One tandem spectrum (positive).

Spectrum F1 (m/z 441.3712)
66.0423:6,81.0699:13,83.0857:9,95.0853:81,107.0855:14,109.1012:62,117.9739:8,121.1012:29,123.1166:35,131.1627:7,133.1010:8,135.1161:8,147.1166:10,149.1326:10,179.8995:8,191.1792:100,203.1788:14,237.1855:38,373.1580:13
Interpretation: The ion is C30H49O2+. Class: Prenol lipids. RT 551 s.
Peak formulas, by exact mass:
m/z 81.0699 C6H9+
m/z 83.0857 C6H11+
m/z 95.0853 C7H11+
m/z 107.0855 C8H11+
m/z 109.1012 C8H13+
m/z 121.1012 C9H13+
m/z 123.1166 C9H15+
m/z 133.1010 C10H13+
m/z 135.1161 C10H15+
m/z 147.1166 C11H15+
m/z 149.1326 C11H17+
m/z 191.1792 C14H23+
m/z 203.1788 C15H23+
m/z 237.1855 C15H25O2+

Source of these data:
Sample origin: Ovis aries
MS platform: Q Exactive
Method: LC-MS/MS, Q Exactive, DDA
Material: feces
Extract: 50% methanol
Data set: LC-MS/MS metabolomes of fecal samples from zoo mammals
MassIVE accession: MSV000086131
